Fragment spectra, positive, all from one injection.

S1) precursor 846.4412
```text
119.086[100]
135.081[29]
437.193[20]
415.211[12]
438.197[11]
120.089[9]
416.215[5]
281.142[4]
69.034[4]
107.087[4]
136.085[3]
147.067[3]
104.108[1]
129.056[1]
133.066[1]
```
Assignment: No annotation. tR 4.9 min.

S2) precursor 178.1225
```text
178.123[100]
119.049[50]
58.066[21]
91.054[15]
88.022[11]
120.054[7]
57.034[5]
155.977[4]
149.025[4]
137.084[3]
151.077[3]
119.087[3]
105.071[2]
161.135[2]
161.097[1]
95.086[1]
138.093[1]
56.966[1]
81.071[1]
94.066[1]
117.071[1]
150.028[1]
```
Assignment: Ion formula C11H16NO+; adduct and structure open. (p = 1.00). tR 4.5 min.
Assigned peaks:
- 57.034 C3H5O+ (loss of C8H11N)
- 58.066 C3H8N+ (loss of C8H8O)
- 91.054 C7H7+ (loss of C4H9NO)
- 119.049 C8H7O+ (loss of C3H9N)
- 178.123 precursor
Candidates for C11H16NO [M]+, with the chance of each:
- (3-formylphenyl)methyl-trimethylazanium, C[N+](C)(C)Cc1cccc(C=O)c1 (0.27)
- (2-formylphenyl)methyl-trimethylazanium, C[N+](C)(C)Cc1ccccc1C=O (0.27)
- trimethyl(phenacyl)azanium, C[N+](C)(C)CC(=O)c1ccccc1 (0.16)
- (4-formylphenyl)methyl-trimethylazanium, C[N+](C)(C)Cc1ccc(C=O)cc1 (0.04)
- something else (0.26)

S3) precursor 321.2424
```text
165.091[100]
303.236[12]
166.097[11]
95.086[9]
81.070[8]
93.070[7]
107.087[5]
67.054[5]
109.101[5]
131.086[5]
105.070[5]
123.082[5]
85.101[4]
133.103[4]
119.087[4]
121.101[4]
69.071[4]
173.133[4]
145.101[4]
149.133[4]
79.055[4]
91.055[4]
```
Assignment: Ion formula C20H33O3+; adduct and structure open. (p = 1.00). tR 4.9 min.
Assigned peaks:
- 67.054 C5H7+
- 81.070 C6H9+
- 85.101 C6H13+
- 93.070 C7H9+
- 95.086 C7H11+
- 105.070 C8H9+
- 107.087 C8H11+
- 109.101 C8H13+
- 131.086 C10H11+ (loss of C10H22O3)
- 165.091 C10H13O2+ (loss of C10H20O)

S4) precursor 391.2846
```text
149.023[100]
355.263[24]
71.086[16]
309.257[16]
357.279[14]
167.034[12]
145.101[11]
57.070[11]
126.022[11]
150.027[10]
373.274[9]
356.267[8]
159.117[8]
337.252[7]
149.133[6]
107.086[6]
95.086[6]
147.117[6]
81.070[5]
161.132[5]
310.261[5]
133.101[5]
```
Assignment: Ion formula C24H39O4+; adduct and structure open. (p = 1.00). tR 5.0 min.
Assigned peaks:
- 57.070 C4H9+
- 71.086 C5H11+
- 81.070 C6H9+
- 95.086 C7H11+
- 107.086 C8H11+
- 133.101 C10H13+
- 145.101 C11H13+
- 147.117 C11H15+
- 149.023 C8H5O3+
- 149.133 C11H17+
- 159.117 C12H15+
- 161.132 C12H17+
- 167.034 C8H7O4+
- 309.257 C23H33+ (loss of CH6O4)
- 337.252 C24H33O+ (loss of 3 H2O)
- 355.263 C24H35O2+ (loss of 2 H2O)
- 373.274 C24H37O3+ (loss of H2O)

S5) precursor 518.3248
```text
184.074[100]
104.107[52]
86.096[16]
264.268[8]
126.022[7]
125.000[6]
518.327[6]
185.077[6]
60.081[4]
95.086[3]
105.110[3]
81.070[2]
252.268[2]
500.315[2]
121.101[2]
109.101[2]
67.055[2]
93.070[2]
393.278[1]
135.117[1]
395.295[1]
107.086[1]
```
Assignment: LPC 18:3, C26H48NO7P, [M+H]+; lysophosphatidylcholine by its class-specific fragments. tR 5.0 min.
Assigned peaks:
- 86.096 C5H12N+
- 104.107 C5H14NO+
- 125.000 C2H6O4P+
- 184.074 C5H15NO4P+
- 264.268 C18H34N+
- 518.327 precursor

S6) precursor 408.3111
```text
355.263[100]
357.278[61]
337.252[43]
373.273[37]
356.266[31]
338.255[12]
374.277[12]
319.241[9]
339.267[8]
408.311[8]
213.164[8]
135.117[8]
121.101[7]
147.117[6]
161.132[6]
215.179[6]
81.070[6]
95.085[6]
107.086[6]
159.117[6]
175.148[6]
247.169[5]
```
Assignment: Ion formula C24H42NO4+; adduct and structure open. Likely class: Steroids and steroid derivatives. (p = 1.00). tR 5.1 min.
Assigned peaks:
- 81.070 C6H9+
- 95.085 C7H11+
- 107.086 C8H11+
- 121.101 C9H13+
- 135.117 C10H15+
- 147.117 C11H15+
- 159.117 C12H15+
- 161.132 C12H17+
- 175.148 C13H19+
- 213.164 C16H21+ (loss of C8H21NO4)
- 215.179 C16H23+ (loss of C8H19NO4)
- 247.169 C16H23O2+ (loss of C8H19NO2)
- 319.241 C24H31+ (loss of H11NO4)
- 337.252 C24H33O+ (loss of H9NO3)
- 355.263 C24H35O2+ (loss of 2 H2O + NH3)
- 373.273 C24H37O3+ (loss of H2O + NH3)
- 408.311 precursor

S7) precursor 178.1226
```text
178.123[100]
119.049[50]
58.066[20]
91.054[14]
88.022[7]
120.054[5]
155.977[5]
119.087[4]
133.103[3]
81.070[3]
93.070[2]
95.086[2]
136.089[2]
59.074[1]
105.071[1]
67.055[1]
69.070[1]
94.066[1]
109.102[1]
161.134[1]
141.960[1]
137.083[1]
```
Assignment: Ion formula C11H16NO+; adduct and structure open. (p = 1.00). tR 4.9 min.
Assigned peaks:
- 58.066 C3H8N+ (loss of C8H8O)
- 81.070 C6H9+ (loss of C5H7NO)
- 91.054 C7H7+ (loss of C4H9NO)
- 93.070 C7H9+ (loss of C4H7NO)
- 119.049 C8H7O+ (loss of C3H9N)
- 178.123 precursor
Candidates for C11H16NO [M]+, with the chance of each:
- (3-formylphenyl)methyl-trimethylazanium, C[N+](C)(C)Cc1cccc(C=O)c1 (0.28)
- (2-formylphenyl)methyl-trimethylazanium, C[N+](C)(C)Cc1ccccc1C=O (0.27)
- trimethyl(phenacyl)azanium, C[N+](C)(C)CC(=O)c1ccccc1 (0.16)
- (4-formylphenyl)methyl-trimethylazanium, C[N+](C)(C)Cc1ccc(C=O)cc1 (0.04)
- something else (0.25)

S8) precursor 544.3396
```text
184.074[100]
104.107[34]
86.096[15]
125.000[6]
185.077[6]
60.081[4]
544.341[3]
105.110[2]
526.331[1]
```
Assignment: Level 3: LPC 20:4 | C28H50NO7P | [M+H]+. The chain is known only by its carbons and double bonds. tR 5.1 min.
Assigned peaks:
- 60.081 C3H10N+
- 86.096 C5H12N+
- 104.107 C5H14NO+
- 125.000 C2H6O4P+
- 184.074 C5H15NO4P+
- 544.341 precursor

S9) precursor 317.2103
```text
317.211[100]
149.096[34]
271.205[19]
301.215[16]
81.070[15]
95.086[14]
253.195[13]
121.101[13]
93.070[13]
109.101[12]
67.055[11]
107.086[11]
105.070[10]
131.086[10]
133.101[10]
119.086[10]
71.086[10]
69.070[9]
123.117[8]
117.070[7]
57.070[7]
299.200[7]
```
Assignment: Ion formula C20H29O3+; adduct and structure open. Likely class: Prenol lipids. (p = 1.00). tR 5.1 min.
Assigned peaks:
- 57.070 C4H9+
- 67.055 C5H7+
- 69.070 C5H9+
- 71.086 C5H11+
- 81.070 C6H9+
- 93.070 C7H9+
- 95.086 C7H11+
- 105.070 C8H9+
- 107.086 C8H11+
- 109.101 C8H13+
- 117.070 C9H9+
- 119.086 C9H11+ (loss of C11H18O3)
- 121.101 C9H13+ (loss of C11H16O3)
- 123.117 C9H15+ (loss of C11H14O3)
- 131.086 C10H11+ (loss of C10H18O3)
- 133.101 C10H13+ (loss of C10H16O3)
- 149.096 C10H13O+ (loss of C10H16O2)
- 253.195 C19H25+ (loss of CH2O2 + H2O)
- 271.205 C19H27O+ (loss of CH2O2)
- 299.200 C20H27O2+ (loss of H2O)
- 317.211 precursor
Candidates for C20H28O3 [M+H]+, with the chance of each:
- C=CC1(C)CC2CCC3C(C)(C(=O)O)CCCC3(C)C2=CC1=O (0.39)
- C=C1CCC2C(C)(C(=O)O)CCCC2(C)C1CCc1ccoc1 (0.05)
- C=C1C(=O)C23CCC1CC2C1(C)CCCC(C)(C(=O)O)C1CC3 (0.03)
- C=C1C(=O)C23CCC4C(C)(C(=O)O)CCCC4(C)C2CCC1C3 (0.03)
- something else (0.50)

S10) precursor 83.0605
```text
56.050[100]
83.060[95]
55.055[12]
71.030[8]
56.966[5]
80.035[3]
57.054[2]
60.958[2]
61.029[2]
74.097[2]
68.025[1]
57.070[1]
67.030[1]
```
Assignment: C4H7N2+; most likely C4H6N2 as [M+H]+. No structure assigned. (p = 0.95). tR 5.1 min.
Assigned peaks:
- 56.050 C3H6N+ (loss of HCN)
- 83.060 precursor
Candidates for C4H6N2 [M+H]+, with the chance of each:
- Fomepizole, Cc1cn[nH]c1 (0.48)
- 4-methylimidazole, Cc1cnc[nH]1 (0.06)
- something else (0.46)

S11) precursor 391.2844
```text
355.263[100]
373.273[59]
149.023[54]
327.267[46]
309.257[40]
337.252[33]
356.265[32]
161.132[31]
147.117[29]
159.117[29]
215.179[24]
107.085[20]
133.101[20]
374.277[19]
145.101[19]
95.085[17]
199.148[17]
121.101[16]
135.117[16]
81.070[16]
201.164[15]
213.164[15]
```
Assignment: Putatively 12-Ketolithocholic acid (C24H38O4, [M+H]+): CC(CCC(=O)O)C1CCC2C3CCC4CC(O)CCC4(C)C3CC(=O)C12C Isomers are not excluded. Belongs to Steroids and steroid derivatives. tR 4.6 min.
Assigned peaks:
- 95.085 C7H11+
- 107.085 C8H11+
- 121.101 C9H13+
- 133.101 C10H13+
- 135.117 C10H15+
- 145.101 C11H13+
- 147.117 C11H15+
- 159.117 C12H15+
- 161.132 C12H17+
- 199.148 C15H19+ (loss of C9H20O4)
- 201.164 C15H21+ (loss of C9H18O4)
- 213.164 C16H21+ (loss of C8H18O4)
- 215.179 C16H23+ (loss of C8H16O4)
- 309.257 C23H33+ (loss of CH6O4)
- 327.267 C23H35O+ (loss of CH2O2 + H2O)
- 337.252 C24H33O+ (loss of 3 H2O)
- 355.263 C24H35O2+ (loss of 2 H2O)
- 373.273 C24H37O3+ (loss of H2O)

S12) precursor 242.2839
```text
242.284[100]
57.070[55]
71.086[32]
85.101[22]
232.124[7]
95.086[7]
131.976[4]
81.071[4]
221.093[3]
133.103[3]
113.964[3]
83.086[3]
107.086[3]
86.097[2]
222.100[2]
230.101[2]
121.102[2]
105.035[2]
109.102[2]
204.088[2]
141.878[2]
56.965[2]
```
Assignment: Ion formula C16H36N+; adduct and structure open. Likely class: Organonitrogen compounds. (p = 1.00). tR 4.9 min.
Assigned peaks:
- 57.070 C4H9+ (loss of C12H27N)
- 71.086 C5H11+ (loss of C11H25N)
- 83.086 C6H11+ (loss of C10H25N)
- 85.101 C6H13+ (loss of C10H23N)
- 86.097 C5H12N+ (loss of C11H24)
- 242.284 precursor

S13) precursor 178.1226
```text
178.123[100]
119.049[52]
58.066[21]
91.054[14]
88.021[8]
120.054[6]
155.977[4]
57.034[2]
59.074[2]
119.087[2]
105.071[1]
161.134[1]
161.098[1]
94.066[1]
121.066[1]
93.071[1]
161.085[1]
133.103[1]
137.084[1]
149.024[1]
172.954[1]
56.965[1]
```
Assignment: Ion formula C11H16NO+; adduct and structure open. (p = 1.00). tR 4.7 min.
Assigned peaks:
- 58.066 C3H8N+ (loss of C8H8O)
- 91.054 C7H7+ (loss of C4H9NO)
- 119.049 C8H7O+ (loss of C3H9N)
- 178.123 precursor
Candidates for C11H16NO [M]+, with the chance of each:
- (3-formylphenyl)methyl-trimethylazanium, C[N+](C)(C)Cc1cccc(C=O)c1 (0.28)
- (2-formylphenyl)methyl-trimethylazanium, C[N+](C)(C)Cc1ccccc1C=O (0.27)
- trimethyl(phenacyl)azanium, C[N+](C)(C)CC(=O)c1ccccc1 (0.16)
- (4-formylphenyl)methyl-trimethylazanium, C[N+](C)(C)Cc1ccc(C=O)cc1 (0.04)
- something else (0.25)

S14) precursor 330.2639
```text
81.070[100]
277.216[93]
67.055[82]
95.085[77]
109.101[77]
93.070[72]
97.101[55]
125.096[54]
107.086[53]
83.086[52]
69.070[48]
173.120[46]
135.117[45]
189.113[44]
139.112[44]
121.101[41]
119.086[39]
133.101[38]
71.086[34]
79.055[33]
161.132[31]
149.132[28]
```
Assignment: Ion formula C18H36NO4+; adduct and structure open. (p = 1.00). tR 4.9 min.
Assigned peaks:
- 67.055 C5H7+
- 69.070 C5H9+
- 71.086 C5H11+
- 79.055 C6H7+
- 81.070 C6H9+
- 83.086 C6H11+
- 93.070 C7H9+
- 95.085 C7H11+
- 97.101 C7H13+
- 107.086 C8H11+
- 109.101 C8H13+
- 119.086 C9H11+
- 121.101 C9H13+
- 125.096 C8H13O+
- 133.101 C10H13+ (loss of C8H23NO4)
- 135.117 C10H15+ (loss of C8H21NO4)
- 139.112 C9H15O+ (loss of C9H21NO3)
- 149.132 C11H17+ (loss of C7H19NO4)
- 161.132 C12H17+ (loss of C6H19NO4)
- 173.120 C12H15N+•
- 189.113 C9H17O4+ (loss of C9H19N)
- 277.216 C18H29O2+ (loss of 2 H2O + NH3)

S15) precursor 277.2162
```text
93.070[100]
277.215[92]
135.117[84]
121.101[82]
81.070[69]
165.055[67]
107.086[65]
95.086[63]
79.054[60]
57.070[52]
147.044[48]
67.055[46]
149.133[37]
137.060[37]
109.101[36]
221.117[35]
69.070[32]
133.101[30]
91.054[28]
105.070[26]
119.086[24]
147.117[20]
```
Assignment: Ion formula C18H29O2+; adduct and structure open. Likely class: Fatty Acyls. (p = 1.00). tR 5.1 min.
Assigned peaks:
- 57.070 C4H9+
- 67.055 C5H7+
- 69.070 C5H9+
- 79.054 C6H7+ (loss of C12H22O2)
- 81.070 C6H9+ (loss of C12H20O2)
- 91.054 C7H7+ (loss of C11H22O2)
- 93.070 C7H9+ (loss of C11H20O2)
- 95.086 C7H11+ (loss of C11H18O2)
- 105.070 C8H9+ (loss of C10H20O2)
- 107.086 C8H11+ (loss of C10H18O2)
- 109.101 C8H13+ (loss of C10H16O2)
- 119.086 C9H11+ (loss of C9H18O2)
- 121.101 C9H13+ (loss of C9H16O2)
- 133.101 C10H13+ (loss of C8H16O2)
- 135.117 C10H15+ (loss of C8H14O2)
- 137.060 C8H9O2+ (loss of C10H20)
- 147.117 C11H15+ (loss of C7H14O2)
- 149.133 C11H17+ (loss of C7H12O2)
- 277.215 precursor

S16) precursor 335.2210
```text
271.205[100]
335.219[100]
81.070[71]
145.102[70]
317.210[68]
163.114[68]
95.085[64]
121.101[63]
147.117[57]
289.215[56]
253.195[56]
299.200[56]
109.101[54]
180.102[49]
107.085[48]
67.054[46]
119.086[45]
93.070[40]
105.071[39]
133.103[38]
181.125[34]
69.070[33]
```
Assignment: Level 3: C20H30O4 | [M+H]+ | C=CC1(C)CC(O)C2(CCC3C(C)(C(=O)O)CCCC3(C)C2=O)C1 or isomer. Class: Organooxygen compounds. tR 4.6 min.
Assigned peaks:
- 105.071 C8H9+
- 107.085 C8H11+
- 109.101 C8H13+
- 119.086 C9H11+
- 121.101 C9H13+
- 145.102 C11H13+ (loss of C9H18O4)
- 147.117 C11H15+ (loss of C9H16O4)
- 253.195 C19H25+ (loss of CH6O4)
- 271.205 C19H27O+ (loss of CH2O2 + H2O)
- 289.215 C19H29O2+ (loss of CH2O2)
- 299.200 C20H27O2+ (loss of 2 H2O)
- 317.210 C20H29O3+ (loss of H2O)
- 335.219 precursor

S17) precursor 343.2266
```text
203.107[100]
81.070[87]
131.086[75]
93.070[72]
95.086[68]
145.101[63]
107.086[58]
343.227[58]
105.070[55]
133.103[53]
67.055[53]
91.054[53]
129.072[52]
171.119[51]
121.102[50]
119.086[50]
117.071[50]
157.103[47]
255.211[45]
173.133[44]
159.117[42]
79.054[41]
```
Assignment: Ion formula C22H31O3+; adduct and structure open. (p = 1.00). tR 5.0 min.
Assigned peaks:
- 67.055 C5H7+
- 79.054 C6H7+
- 81.070 C6H9+
- 91.054 C7H7+
- 93.070 C7H9+
- 95.086 C7H11+
- 105.070 C8H9+
- 107.086 C8H11+
- 119.086 C9H11+
- 121.102 C9H13+
- 131.086 C10H11+
- 145.101 C11H13+ (loss of C11H18O3)
- 159.117 C12H15+ (loss of C10H16O3)
- 173.133 C13H17+ (loss of C9H14O3)
- 203.107 C13H15O2+ (loss of C9H16O)
- 255.211 C19H27+ (loss of C3H4O3)
- 343.227 precursor
Candidates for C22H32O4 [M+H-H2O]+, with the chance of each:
- Iloprost, CC#CCC(C)C(O)C=CC1C(O)CC2CC(=CCCCC(=O)O)CC21 (0.17)
- something else (0.83)

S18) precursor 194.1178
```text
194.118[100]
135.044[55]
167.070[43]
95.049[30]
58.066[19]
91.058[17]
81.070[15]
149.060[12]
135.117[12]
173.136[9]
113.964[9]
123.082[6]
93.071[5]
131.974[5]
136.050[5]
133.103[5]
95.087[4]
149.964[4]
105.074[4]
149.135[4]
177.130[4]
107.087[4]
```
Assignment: C11H16NO2+; most likely C11H15NO2 as [M+H]+. No structure assigned. (p = 0.92). tR 5.1 min.
Assigned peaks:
- 58.066 C3H8N+ (loss of C8H8O2)
- 81.070 C6H9+ (loss of C5H7NO2)
- 93.071 C7H9+ (loss of C4H7NO2)
- 95.049 C6H7O+ (loss of C5H9NO)
- 95.087 C7H11+ (loss of C4H5NO2)
- 107.087 C8H11+ (loss of C3H5NO2)
- 135.044 C8H7O2+ (loss of C3H9N)
- 135.117 C10H15+ (loss of CHNO2)
- 149.060 C9H9O2+ (loss of C2H7N)
- 194.118 precursor

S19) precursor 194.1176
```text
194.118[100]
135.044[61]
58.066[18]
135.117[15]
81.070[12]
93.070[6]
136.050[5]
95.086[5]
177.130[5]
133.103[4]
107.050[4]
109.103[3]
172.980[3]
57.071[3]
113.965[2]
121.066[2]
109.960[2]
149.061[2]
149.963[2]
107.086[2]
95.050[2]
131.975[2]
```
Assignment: Ion formula C11H16NO2+; adduct and structure open. (p = 1.00). tR 4.7 min.
Assigned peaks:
- 57.071 C4H9+ (loss of C7H7NO2)
- 58.066 C3H8N+ (loss of C8H8O2)
- 81.070 C6H9+ (loss of C5H7NO2)
- 93.070 C7H9+ (loss of C4H7NO2)
- 95.086 C7H11+ (loss of C4H5NO2)
- 107.050 C7H7O+ (loss of C4H9NO)
- 135.044 C8H7O2+ (loss of C3H9N)
- 135.117 C10H15+ (loss of CHNO2)
- 194.118 precursor
Candidates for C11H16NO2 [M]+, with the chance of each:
- (4-carboxyphenyl)methyl-trimethylazanium, C[N+](C)(C)Cc1ccc(C(=O)O)cc1 (0.30)
- something else (0.70)

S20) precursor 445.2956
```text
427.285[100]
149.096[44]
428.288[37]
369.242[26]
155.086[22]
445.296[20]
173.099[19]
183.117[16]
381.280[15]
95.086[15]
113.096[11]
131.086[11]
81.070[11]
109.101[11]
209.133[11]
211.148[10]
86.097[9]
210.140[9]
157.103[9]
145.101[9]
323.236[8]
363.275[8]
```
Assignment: Ion formula C27H41O5+; adduct and structure open. (p = 1.00). tR 4.8 min.
Assigned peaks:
- 81.070 C6H9+
- 95.086 C7H11+
- 109.101 C8H13+
- 113.096 C7H13O+
- 131.086 C10H11+
- 145.101 C11H13+
- 149.096 C10H13O+
- 155.086 C12H11+
- 183.117 C14H15+
- 209.133 C16H17+
- 211.148 C16H19+
- 323.236 C23H31O+ (loss of C4H10O4)
- 369.242 C24H33O3+ (loss of C3H8O2)
- 381.280 C26H37O2+ (loss of CH2O2 + H2O)
- 427.285 C27H39O4+ (loss of H2O)
- 445.296 precursor

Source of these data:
Organism or sample type: Mus musculus
MS platform: Q-Exactive
Preparation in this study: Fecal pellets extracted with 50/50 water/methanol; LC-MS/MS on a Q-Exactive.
Run details: cage: 1; medium: high-fat diet; dose: 8 weeks; extract: 50/50 water/methanol; time: collection 15; material: feces; setting: In chamber; genotype: LDLR knockout; treatment: intermittent hypoxia (IHH); latitude and longitude as deposited: 32.84 N, 117.26 W
Title: Mouse Fecal Metabolites
